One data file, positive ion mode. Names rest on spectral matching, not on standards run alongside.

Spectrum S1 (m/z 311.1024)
# major (10-100%)
132.0444 [C8H6NO+] 238.0862 [C15H12NO2+ (loss of C2H3NO2)] 311.1025 [precursor]
# minor (0-10%)
107.0491 [C7H7O+] 120.0809 134.0599 [C8H8NO+] 210.0914 249.1019 [C16H13N2O+ (loss of CH2O3)] 265.0954 267.1125 [C16H15N2O2+ (loss of CO2)] 275.0809 293.0917 [C17H13N2O3+ (loss of H2O)]
Interpretation: Likely formula C17H14N2O4 ([M+H]+, ion C17H15N2O4+). RT 161 s.

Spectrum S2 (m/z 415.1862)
# major (10-100%)
120.0808 [C8H10N+] 144.0443 [C9H6NO+] 162.0914 [C10H12NO+] 166.0863 [C9H12NO2+] 190.0862 [C11H12NO2+] 208.0968 [C11H14NO3+] 415.1860 [precursor]
# minor (0-10%)
110.0712 116.0706 [C5H10NO2+] 121.0840 129.1022 [C6H13N2O+] 140.0707 143.1182 145.0479 163.0945 167.0895 168.0654 175.1187 229.1548 [C11H21N2O3+] 241.0971 242.1864 249.0872 257.0267 259.1648 281.1281 397.1749
Interpretation: Ion formula C22H27N2O6+; adduct and structure open. Class: Carboxylic acids and derivatives. RT 162 s.
Structure candidates for C11H13NO3 [2M+H]+, most likely first: N-acetylphenylalanine, CC(=O)NC(Cc1ccccc1)C(=O)O 0.30 | something else 0.70

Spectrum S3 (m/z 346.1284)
# major (10-100%)
136.0757 [C8H10NO+] 165.0547 [C9H9O3+] 182.0812 [C9H12NO3+] 300.1230 [C17H18NO4+ (loss of CH2O2)]
# minor (0-10%)
107.0491 119.0492 121.0648 137.0790 147.0441 162.0551 222.0760 [C11H12NO4+] 301.1268
Interpretation: Likely formula C18H19NO6 ([M+H]+, ion C18H20NO6+). Class: Carboxylic acids and derivatives. RT 163 s.
Structure candidates for C18H19NO6 [M+H]+, most likely first: O=C(NC(Cc1ccc(O)cc1)C(=O)O)C(O)Cc1ccc(O)cc1 (in silico) 0.13 | O=C(O)C(Cc1ccc(O)cc1)NC(=O)C1C2C=CC(C2)C1C(=O)O 0.05 | something else 0.82

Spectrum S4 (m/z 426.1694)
# major (10-100%)
104.0528 [C4H10NS+] 120.0807 [C8H10N+] 133.0317 [C5H9O2S+] 150.0583 [C5H12NO2S+] 166.0863 [C9H12NO2+] 168.0655 [C8H10NO3+] 216.0689 [C9H14NO3S+] 231.1128 [C13H15N2O2+] 232.0969 [C13H14NO3+] 277.1183 [C14H17N2O4+] 390.1478 [C19H24N3O4S+ (loss of 2 H2O)] 408.1588 [C19H26N3O5S+ (loss of H2O)]
# minor (0-10%)
102.0550 110.0713 116.0706 [C5H10NO2+] 122.0599 [C7H8NO+] 129.1022 [C6H13N2O+] 130.0650 131.0161 151.0619 170.0634 [C8H12NOS+] 186.0915 [C12H12NO+] 205.0972 215.0847 222.1236 229.1548 232.1154 259.1076 [C14H15N2O3+] 260.0921 261.0909 278.1024 [C14H16NO5+] 314.1503 362.1534 [C18H24N3O3S+ (loss of CH2O2 + H2O)] 409.1411 409.1650 426.1689 [precursor]
Interpretation: Likely formula C19H27N3O6S ([M+H]+, ion C19H28N3O6S+). Class: Carboxylic acids and derivatives. RT 164 s.
Structure candidates for C19H27N3O6S [M+H]+, most likely first: CSCCC(NC(=O)CCC(N)C(=O)NC(Cc1ccccc1)C(=O)O)C(=O)O (in silico) 0.21 | something else 0.79

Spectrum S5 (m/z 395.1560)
# major (10-100%)
147.0915 [C9H11N2+] 175.0865 [C10H11N2O+] 217.0971 [C12H13N2O2+] 218.0922 [C11H12N3O2+] 219.0763 [C11H11N2O3+] 291.1337 [C15H19N2O4+] 335.1235 [C16H19N2O6+ (loss of CH4N2O)] 336.1269 352.1501 [C16H22N3O6+ (loss of HNCO)] 378.1294 [C17H20N3O7+ (loss of NH3)]
# minor (0-10%)
117.0545 [C5H9O3+] 159.0916 [C10H11N2+] 173.1072 [C11H13N2+] 185.1072 [C12H13N2+] 189.1021 [C11H13N2O+] 203.1177 245.1283 247.1439 [C14H19N2O2+] 263.1388 273.1230 292.1371 317.1129 334.1395 [C16H20N3O5+ (loss of CH3NO2)] 353.1338 353.1537 379.1327
Interpretation: Ion formula C17H23N4O7+; adduct and structure open. RT 165 s.

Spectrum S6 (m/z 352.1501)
# major (10-100%)
147.0915 [C9H11N2+] 175.0866 [C10H11N2O+] 217.0975 [C12H13N2O2+] 218.0924 [C11H12N3O2+] 219.0765 [C11H11N2O3+] 253.1295 [C13H19NO4+•] 291.1337 [C15H19N2O4+ (loss of CH3NO2)] 309.1444 [C15H21N2O5+ (loss of HNCO)] 334.1400 [C16H20N3O5+ (loss of H2O)] 335.1237 [C16H19N2O6+ (loss of NH3)] 352.1501 [precursor]
# minor (0-10%)
102.0913 [C5H12NO+] 110.0713 [C5H8N3+] 113.0595 [C6H9O2+] 116.0706 [C5H10NO2+] 117.0545 [C5H9O3+] 120.0809 [C8H10N+] 129.1021 [C6H13N2O+] 130.0649 [C9H8N+] 144.0442 [C9H6NO+] 154.1100 158.1174 [C8H16NO2+] 159.0916 [C10H11N2+] 173.0708 [C10H9N2O+] 173.1071 [C11H13N2+] 188.0703 [C11H10NO2+] 189.1019 [C11H13N2O+] 232.1328 [C14H18NO2+] 245.1278 [C14H17N2O2+] 247.1444 [C14H19N2O2+] 254.1330 263.1386 [C14H19N2O3+ (loss of C2H3NO3)] 273.1230 [C15H17N2O3+ (loss of CH5NO3)] 293.1494 [C15H21N2O4+ (loss of CHNO2)] 335.1036 336.1274
Interpretation: Ion formula C16H22N3O6+; adduct and structure open. RT 165 s.

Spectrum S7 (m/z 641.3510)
# major (10-100%)
183.1492 [C10H19N2O+] 185.0921 [C8H13N2O3+] 211.1441 [C11H19N2O2+] 213.0870 [C9H13N2O4+] 229.1547 [C11H21N2O3+] 282.1084 [C12H16N3O5+] 300.1190 [C12H18N3O6+] 316.1867 [C14H26N3O5+] 326.1709 [C15H24N3O5+] 385.2081 395.1925 413.2030 [C18H29N4O7+] 510.2556 [C23H36N5O8+] 528.2664 [C23H38N5O9+] 623.3403 [C29H47N6O9+ (loss of H2O)] 641.3508 [precursor]
# minor (0-10%)
126.0550 [C6H8NO2+] 129.1022 157.0973 [C7H13N2O2+] 167.0816 174.0548 203.0661 230.1134 230.1582 298.1761 [C14H24N3O4+] 308.1611 327.1748 351.1668 367.1976 379.1611 386.2111 414.2067 482.2615 492.2455 529.2695 624.3431
Interpretation: Likely formula C29H48N6O10 ([M+H]+, ion C29H49N6O10+). RT 166 s.

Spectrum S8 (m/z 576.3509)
# major (10-100%)
110.0713 [C5H8N3+] 116.0706 [C5H10NO2+] 183.1492 [C10H19N2O+] 211.1441 [C11H19N2O2+] 223.1553 [C11H19N4O+] 251.1503 326.2074 461.2866 [C23H37N6O4+]
# minor (0-10%)
120.0808 129.1022 [C6H13N2O+] 130.0500 130.0649 132.1019 136.0757 [C8H10NO+] 138.0663 [C6H8N3O+] 141.0406 178.1338 [C10H16N3+] 184.1525 212.1477 224.1593 229.1546 [C11H21N2O3+] 252.1542 273.0836 318.1085 [C15H16N3O5+] 324.2278 [C17H30N3O3+] 327.2110 433.2930 439.2912 [C22H39N4O5+] 448.1459 462.2902 576.3499 [precursor]
Interpretation: Likely formula C28H45N7O6 ([M+H]+, ion C28H46N7O6+). RT 166 s.
Structure candidates for C28H45N7O6 [M+H]+, most likely first: CC(C)CC(NC(=O)C1CCCN1C(=O)C(CC(C)C)NC(=O)C(N)Cc1cnc[nH]1)C(=O)N1CCCC1C(=O)O 0.13 | CCC(C)C(NC(=O)C1CCCN1C(=O)C(NC(=O)C(N)Cc1cnc[nH]1)C(C)CC)C(=O)N1CCCC1C(=O)O (in silico) 0.04 | CCC(C)C(NC(=O)C(N)Cc1cnc[nH]1)C(=O)N1CCCC1C(=O)NC(CC(C)C)C(=O)N1CCCC1C(=O)O (in silico) 0.03 | something else 0.80

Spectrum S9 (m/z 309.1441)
# major (10-100%)
175.0865 [C10H11N2O+] 291.1337 [C15H19N2O4+ (loss of H2O)] 309.1439 [precursor]
# minor (0-10%)
105.0697 164.1070 176.0899 176.1068 217.0971 230.1175 [C14H16NO2+ (loss of CH5NO3)] 248.1280 [C14H18NO3+ (loss of CH3NO2)] 249.1315 255.1128 273.1226 [C15H17N2O3+ (loss of 2 H2O)] 292.1371
Interpretation: Ion formula C15H21N2O5+; adduct and structure open. Class: Diazanaphthalenes. May be an in-source fragment. RT 167 s.

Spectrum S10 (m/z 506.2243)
# major (10-100%)
112.0393 [C5H6NO2+] 167.0815 [C8H11N2O2+] 226.0822 [C9H12N3O4+] 263.1390 [C14H19N2O3+] 343.1289 [C18H19N2O5+]
# minor (0-10%)
116.0706 120.0808 129.1022 [C6H13N2O+] 139.0866 166.0862 213.1232 217.1335 244.0928 264.1426 278.1134 [C13H16N3O4+] 296.1240 301.1180 332.1608 360.1551 471.1870 [C23H27N4O7+ (loss of H2O + NH3)] 489.1964
Interpretation: Likely formula C23H31N5O8 ([M+H]+, ion C23H32N5O8+). RT 167 s.
Structure candidates for C23H31N5O8 [M+H]+, most likely first: CC(=O)NC(CO)C(=O)NC(CC(N)=O)C(=O)N1CCCC1C(=O)NC(Cc1ccccc1)C(=O)O (in silico) 0.16 | something else 0.84

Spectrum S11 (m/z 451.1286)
# major (10-100%)
144.0443 [C9H6NO+] 179.0484 219.0586 [C11H11N2OS+] 233.0590 247.0535 [C12H11N2O2S+] 308.0909 383.7012
# minor (0-10%)
145.0476 162.0219 [C5H8NO3S+] 215.0483 245.0590 290.0803 304.0749 [C14H14N3O3S+] 315.6933 384.2025
Interpretation: Likely formula C19H22N4O7S ([M+H]+, ion C19H23N4O7S+). RT 168 s.
Structure candidates for C19H22N4O7S [M+H]+, most likely first: NC(CCC(=O)NC(CSC(=O)c1c[nH]c2ccccc12)C(=O)NCC(=O)O)C(=O)O (in silico) 0.12 | O=C(O)CNC(=O)C(CS)NC(=O)CCC(NC(=O)c1c[nH]c2ccccc12)C(=O)O (in silico) 0.08 | something else 0.80

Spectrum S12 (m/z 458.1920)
# major (10-100%)
120.0807 [C8H10N+] 136.0757 [C8H10NO+] 166.0862 [C9H12NO2+] 182.0811 [C9H12NO3+] 186.0912 [C12H12NO+] 232.0968 [C13H14NO3+] 247.1077 [C13H15N2O3+] 293.1130 [C14H17N2O5+] 422.1711 [C23H24N3O5+ (loss of 2 H2O)] 440.1814 [C23H26N3O6+ (loss of H2O)] 441.1865
# minor (0-10%)
102.0549 103.0542 107.0491 116.0705 121.0840 129.1021 131.0490 149.0597 159.0917 165.0546 [C9H9O3+] 167.0895 183.0847 187.0948 197.0920 202.0861 231.1126 [C13H15N2O2+] 233.1001 248.0918 [C13H14NO4+] 248.1111 275.1024 277.1182 294.0969 [C14H16NO6+] 394.1761 [C22H24N3O4+ (loss of CH2O2 + H2O)]
Interpretation: Likely formula C23H27N3O7 ([M+H]+, ion C23H28N3O7+). Class: Carboxylic acids and derivatives. RT 168 s.

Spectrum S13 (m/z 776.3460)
# major (10-100%)
136.0756 [C8H10NO+] 203.1024 [C8H15N2O4+] 225.1232 [C11H17N2O3+] 340.1502 366.1657 383.1923 411.1872
# minor (0-10%)
185.0919 187.0712 197.1283 [C10H17N2O2+] 204.1061 261.1232 341.1536 365.1818 384.1954 412.1903 458.1917
Interpretation: Likely formula C35H49N7O13 ([M+H]+, ion C35H50N7O13+). Class: Polypeptides. RT 169 s.
Structure candidates for C35H49N7O13 [M+H]+, most likely first: CC(C)CC(NC(=O)C1CCC(=O)N1)C(=O)NC(CC(=O)O)C(=O)NC(C)C(=O)NC(Cc1ccc(O)cc1)C(=O)N1CCCC1C(=O)NC(CO)C(=O)O (in silico) 0.10 | something else 0.90

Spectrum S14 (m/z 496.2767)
# major (10-100%)
183.1491 [C10H19N2O+] 266.1134 [C12H16N3O4+] 351.2025 [C17H27N4O4+] 352.2059
# minor (0-10%)
183.0763 184.1526 211.1440 [C11H19N2O2+] 238.1185 [C11H16N3O3+] 267.1170 328.2230 379.1974 [C18H27N4O5+]
Interpretation: Likely formula C23H37N5O7 ([M+H]+, ion C23H38N5O7+). RT 169 s.
Structure candidates for C23H37N5O7 [M+H]+, most likely first: CCC(C)C(NC(=O)C1CCCN1C(=O)CNC(=O)C1CCC(=O)N1)C(=O)NC(C(=O)O)C(C)C (in silico) 0.15 | CC(C)CC(NC(=O)C1CCCN1C(=O)CNC(=O)C1CCC(=O)N1)C(=O)NC(C(=O)O)C(C)C (in silico) 0.04 | something else 0.81

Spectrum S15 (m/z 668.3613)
# major (10-100%)
212.1029 [C9H14N3O3+] 229.1546 [C11H21N2O3+] 440.2502
# minor (0-10%)
167.0815 184.1080 [C8H14N3O2+] 195.0763 [C9H11N2O3+] 201.1232 213.1064 230.1582 326.1709 343.1975 377.2183 423.2232 441.2536
Interpretation: Likely formula C30H49N7O10 ([M+H]+, ion C30H50N7O10+). Class: Peptidomimetics. RT 175 s.

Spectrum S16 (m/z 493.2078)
# major (10-100%)
130.0651 [C9H8N+] 159.0916 [C10H11N2+] 187.0865 [C11H11N2O+] 188.0705 [C11H10NO2+] 201.1021 [C12H13N2O+] 205.0970 [C11H13N2O2+] 229.0971 [C13H13N2O2+] 247.1076 [C13H15N2O3+]
# minor (0-10%)
189.0738 202.1055 206.1005 211.0865 230.1005 248.1113
Interpretation: Ion formula C26H29N4O6+; adduct and structure open. Class: Carboxylic acids and derivatives. RT 175 s.

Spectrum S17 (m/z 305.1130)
# major (10-100%)
130.0651 [C9H8N+ indolylmethyl (quinolinium)] 146.0600 [C9H8NO+] 159.0917 [C10H11N2+ tryptophan immonium] 188.0705 [C11H10NO2+] 241.0971 [C14H13N2O2+ (loss of CH2O2 + H2O)] 259.1077 [C14H15N2O3+ (loss of CH2O2)] 287.1025 [C15H15N2O4+ (loss of H2O)]
# minor (0-10%)
101.0233 [C4H5O3+] 132.0807 [C9H10N+] 160.0950 170.0600 [C11H8NO+] 187.0866 [C11H11N2O+] 189.0739 205.0971 [C11H13N2O2+] 260.1112 269.0919 [C15H13N2O3+ (loss of 2 H2O)]
Interpretation: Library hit: 2-(3-carboxypropanoylamino)-3-indol-3-ylpropanoic acid; C15H16N2O5; [M+H]+; O=C(O)CCC(=O)NC(Cc1c[nH]c2ccccc12)C(=O)O. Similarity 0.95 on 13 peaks. RT 177 s.

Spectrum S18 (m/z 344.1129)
# major (10-100%)
136.0757 [C8H10NO+] 165.0546 [C9H9O3+] 182.0811 [C9H12NO3+] 252.1018 [C16H14NO2+ (loss of C2H4O4)] 298.1072 [C17H16NO4+ (loss of CH2O2)] 344.1129 [precursor]
# minor (0-10%)
107.0491 [C7H7O+] 119.0491 128.1069 135.0440 [C8H7O2+] 137.0790 164.0706 [C9H10NO2+] 192.0655 210.0760 [C10H12NO4+] 280.0968 299.1111 326.1020 [C18H16NO5+ (loss of H2O)] 327.0977
Interpretation: Likely formula C18H17NO6 ([M+H]+, ion C18H18NO6+). Class: Carboxylic acids and derivatives. RT 177 s.
Structure candidates for C18H17NO6 [M+H]+, most likely first: O=C(NC(Cc1ccc(O)cc1)C(=O)O)C(O)=Cc1ccc(O)cc1 (in silico) 0.13 | NC(Cc1ccc(OC(=O)C(=O)Cc2ccc(O)cc2)cc1)C(=O)O 0.03 | O=C(O)C(Cc1ccc(O)cc1)NC(=O)C(C(=O)O)c1ccccc1 (in silico) 0.03 | something else 0.81

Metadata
Species: Streptomyces sp.
Acquired on: Q Exactive
Preparation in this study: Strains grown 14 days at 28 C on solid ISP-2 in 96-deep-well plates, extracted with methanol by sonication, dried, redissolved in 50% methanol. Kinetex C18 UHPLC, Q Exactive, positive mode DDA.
This injection: medium: ISP-2 agar; time: 14 days; extract: methanol; material: culture extract; method: C18 reversed phase, positive mode DDA, Q Exactive
Study: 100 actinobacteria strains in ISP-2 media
